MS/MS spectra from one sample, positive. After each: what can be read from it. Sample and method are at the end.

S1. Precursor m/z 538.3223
strong (>30%): 215.1282 [C11H19O4+] 201.1122 [C10H17O4+]
medium (5-30%): 503.2849 [C25H43O10+ (loss of H2O + NH3)] 333.1920 [C16H29O7+] 259.1545 [C13H23O5+] 245.1389 [C12H21O5+] 347.2072 [C17H31O7+ (loss of C8H17NO4)] 183.1015 [C10H15O3+] 197.1171 [C11H17O3+] 125.0960 [C8H13O+] 83.0857 [C6H11+]
weak (<5%): 99.0441 [C5H7O2+] 97.1014 [C7H13+]
Annotation?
Ion C25H48NO11+, likely [M+NH4]+ of C25H44O11; structure open. Likely class: Carboxylic acids and derivatives. Eluted at 251 s.
Chance of each structure for C25H44O11 [M+NH4]+: O=C(O)CCCCCCCC(=O)OCCOCCOCCOCCOC(=O)CCCCCCC(=O)O (in silico), p=15% | none of these, p=85%

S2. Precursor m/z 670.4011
strong (>30%): 215.1283 [C11H19O4+] 201.1123 [C10H17O4+] 229.1436 [C12H21O4+]
medium (5-30%): 187.0966 [C9H15O4+] 245.1387 [C12H21O5+] 183.1017 [C10H15O3+] 259.1544 [C13H23O5+] 289.1640 [C14H25O6+] 303.1790 125.0961 [C8H13O+] 89.0600 [C4H9O2+] 169.0866 [C9H13O3+] 83.0857 [C6H11+] 635.3649 [C31H55O13+ (loss of H2O + NH3)] 99.0442 [C5H7O2+] 97.1012 [C7H13+]
Identity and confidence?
Ion C31H60NO14+, likely [M+NH4]+ of C31H56O14; structure open. Likely class: Carboxylic acids and derivatives. Eluted at 253 s.
Chance of each structure for C31H56O14 [M+NH4]+: O=C(O)CCCCCCCC(=O)OCCOCCOCCOCCOCCOCCOCCOC(=O)CCCCCCC(=O)O (in silico), p=19% | none of these, p=81%

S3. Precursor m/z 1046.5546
strong (>30%): 439.3573 [C30H47O2+] 127.0391 [C6H7O3+] 105.0183 [C3H5O4+] 421.3469 [C30H45O+] 189.1639 [C14H21+] 85.0286 [C4H5O2+] 231.0502 [C9H11O7+]
medium (5-30%): 109.0285 [C6H5O2+] 145.0497 [C6H9O4+] 175.1482 [C13H19+] 109.1013 [C8H13+] 87.0078 [C3H3O3+] 97.0285 [C5H5O2+] 249.0606 [C9H13O8+] 105.0699 [C8H9+] 393.1034 [C15H21O12+] 287.2364 [C20H31O+] 161.1329 [C12H17+]
Identity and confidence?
Ion C51H84NO21+, likely [M+NH4]+ of C51H80O21; structure open. Eluted at 251 s.

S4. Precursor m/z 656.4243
strong (>30%): 215.1281 [C11H19O4+] 187.1330 [C10H19O3+]
medium (5-30%): 169.1227 [C10H17O2+] 89.0599 [C4H9O2+] 259.1538 [C13H23O5+] 125.0964 [C8H13O+] 357.2272 [C19H33O6+] 201.1117 [C10H17O4+] 97.1012 [C7H13+] 303.1814 [C15H27O6+]
weak (<5%): 133.0859 [C6H13O3+] 445.2800
Annotation?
Ion C31H62NO13+, likely [M+NH4]+ of C31H58O13; structure open. Eluted at 254 s.

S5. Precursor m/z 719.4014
strong (>30%): 319.2269 [C20H31O3+] 109.1013 [C8H13+] 453.3362 [C30H45O3+] 135.1169 [C10H15+]
medium (5-30%): 353.2470 [C24H33O2+] 189.1638 [C14H21+] 107.0858 [C8H11+] 179.1435 [C12H19O+] 217.1592 [C15H21O+] 435.3269 [C30H43O2+] 149.0961 [C10H13O+] 371.2588 [C24H35O3+] 133.1011 [C10H13+] 161.1325 [C12H17+] 127.0389 [C6H7O3+] 471.3461 [C30H47O4+] 425.3421 [C29H45O2+] 119.0856 [C9H11+]
Annotation?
Composition C39H59O12+; not identified further. Another ion of the same compound would help confirm this. Eluted at 254 s.

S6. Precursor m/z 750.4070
strong (>30%): 109.1013 [C8H13+] 467.3160 [C30H43O4+] 127.0391 [C6H7O3+] 319.2271 [C20H31O3+] 189.1275 [C13H17O+] 109.0285 [C6H5O2+] 149.0963 [C10H13O+] 147.1169 [C11H15+] 385.2379 [C24H33O4+] 325.2162 [C22H29O2+] 449.3057 [C30H41O3+] 135.0804 [C9H11O+]
medium (5-30%): 85.0286 [C4H5O2+] 107.0856 [C8H11+] 175.1120 [C12H15O+] 133.1013 [C10H13+] 171.1170 [C13H15+] 217.1591 [C15H21O+]
Which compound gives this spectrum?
Ion C39H60NO13+, likely [M+NH4]+ of C39H56O13; structure open. Eluted at 249 s.
Chance of each structure for C39H56O13 [M+NH4]+: CC(C)=CC1CC(C)(O)C2C(CC3(C)C4CC=C5C(CC(OC6OC(COC(=O)CC(=O)O)C(O)C(O)C6O)C(=O)C5(C)C)C4(C)C(=O)CC23C)O1 (in silico), p=19% | none of these, p=81%

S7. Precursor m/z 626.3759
strong (>30%): 215.1281 [C11H19O4+] 201.1123 [C10H17O4+]
medium (5-30%): 259.1544 [C13H23O5+] 229.1437 [C12H21O4+] 245.1386 [C12H21O5+] 83.0857 [C6H11+] 591.3339 289.1649 [C14H25O6+] 303.1795 [C15H27O6+] 97.1014 [C7H13+] 89.0598 [C4H9O2+] 197.1169 [C11H17O3+] 187.0967 [C9H15O4+] 125.0963 [C8H13O+] 183.1017 [C10H15O3+]
weak (<5%): 459.2592
What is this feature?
Ion C29H56NO13+, likely [M+NH4]+ of C29H52O13; structure open. Likely class: Carboxylic acids and derivatives. Eluted at 252 s.
Chance of each structure for C29H52O13 [M+NH4]+: O=C(O)CCCCCCCC(=O)OCCOCCOCCOCCOCCOCCOC(=O)CCCCCCC(=O)O (in silico), p=21% | none of these, p=79%

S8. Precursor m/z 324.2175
strong (>30%): 86.0966 [C5H12N+] 151.1119 [C10H15O+ (loss of C8H15NO3)] 132.1020 [C6H14NO2+ (loss of C12H16O2)] 278.2112 [C17H28NO2+ (loss of CH2O2)] 324.2197 [C18H30NO4+ (precursor)]
medium (5-30%): 133.1012 [C10H13+ (loss of C8H17NO4)] 147.1167 [C11H15+ (loss of C7H15NO4)] 260.2015 [C17H26NO+ (loss of CH2O2 + H2O)] 128.1071 [C7H14NO+ (loss of C11H16O3)] 93.0700 [C7H9+] 193.1221 [C12H17O2+ (loss of C6H13NO2)] 175.1119 [C12H15O+ (loss of C6H15NO3)] 306.2060 [C18H28NO3+ (loss of H2O)] 105.0700 [C8H9+] 151.0756 [C9H11O2+ (loss of C9H19NO2)] 109.0649 [C7H9O+]
weak (<5%): 91.0544 [C7H7+]
Best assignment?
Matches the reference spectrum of JA-L-Ile. Formula C18H29NO4, ion [M+H]+, structure CCC=CCC1C(=O)CCC1CC(=O)NC(C(=O)O)C(C)CC. A positional isomer or stereoisomer could give the same spectrum. Eluted at 248 s.

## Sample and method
Source: Cucumis melo
MS platform: Q Exactive
Preparation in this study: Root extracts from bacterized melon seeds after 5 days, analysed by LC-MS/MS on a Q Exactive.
Sample: treatment: uninoculated control; time: 5 days; material: seed root; setting: root position: inicio
Project: Bacterized roots 3
Keywords: bacterial interactions
MassIVE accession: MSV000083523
